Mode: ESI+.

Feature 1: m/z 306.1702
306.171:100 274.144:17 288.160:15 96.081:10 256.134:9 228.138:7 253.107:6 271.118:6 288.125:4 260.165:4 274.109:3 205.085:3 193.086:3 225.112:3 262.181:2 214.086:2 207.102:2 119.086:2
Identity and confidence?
Likely formula C17H23NO4 ([M+H]+, ion C17H24NO4+). Retention time: 226 s.
Fragment ions: 96.081 C6H10N+; 119.086 C9H11+; 193.086 C11H13O3+; 207.102 C12H15O3+ loss of C5H9NO; 225.112 C12H17O4+ loss of C5H7N; 228.138 C15H18NO+ loss of C2H6O3; 256.134 C16H18NO2+ loss of CH6O2; 260.165 C16H22NO2+ loss of CH2O2; 262.181 C16H24NO2+ loss of CO2; 274.144 C16H20NO3+ loss of CH4O; 288.160 C17H22NO3+ loss of H2O; 306.171 C17H24NO4+ (precursor)

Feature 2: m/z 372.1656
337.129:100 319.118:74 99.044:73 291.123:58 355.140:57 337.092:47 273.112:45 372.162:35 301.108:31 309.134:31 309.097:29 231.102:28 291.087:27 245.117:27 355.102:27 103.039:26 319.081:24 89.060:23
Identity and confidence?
Likely formula C17H22O8 ([M+NH4]+, ion C17H26NO8+). Retention time: 216 s.
Fragment ions: 89.060 C4H9O2+; 99.044 C5H7O2+; 103.039 C4H7O3+; 231.102 C14H15O3+; 245.117 C15H17O3+; 273.112 C16H17O4+ loss of CH9NO4; 291.087 C15H15O6+ loss of C2H11NO2; 291.123 C16H19O5+ loss of CH7NO3; 301.108 C17H17O5+ loss of H9NO3; 309.097 C15H17O7+ loss of C2H9NO; 309.134 C16H21O6+ loss of CH5NO2; 319.118 C17H19O6+ loss of 2 H2O + NH3; 337.129 C17H21O7+ loss of H2O + NH3; 355.140 C17H23O8+ loss of NH3; 372.162 C17H26NO8+ (precursor)

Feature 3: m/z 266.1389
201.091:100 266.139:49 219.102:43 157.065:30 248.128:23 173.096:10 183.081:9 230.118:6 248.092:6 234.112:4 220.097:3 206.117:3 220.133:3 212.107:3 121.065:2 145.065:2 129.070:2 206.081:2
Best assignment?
The ion is C14H20NO4+. Retention time: 226 s.
Fragment ions: 157.065 C11H9O+; 173.096 C12H13O+ loss of C2H7NO3; 183.081 C13H11O+ loss of CH9NO3; 201.091 C13H13O2+ loss of CH7NO2; 219.102 C13H15O3+ loss of CH5NO; 230.118 C14H16NO2+ loss of 2 H2O; 248.128 C14H18NO3+ loss of H2O; 266.139 C14H20NO4+ (precursor)

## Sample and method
Source given for the study: environmental samples
Acquired on: Q Exactive
Study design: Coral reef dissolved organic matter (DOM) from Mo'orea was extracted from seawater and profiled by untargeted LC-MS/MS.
Setting: coral reef, Mo'orea
Material: seawater DOM (PPL extract)
Method: Q Exactive LC-MS/MS, PPL extract
Title: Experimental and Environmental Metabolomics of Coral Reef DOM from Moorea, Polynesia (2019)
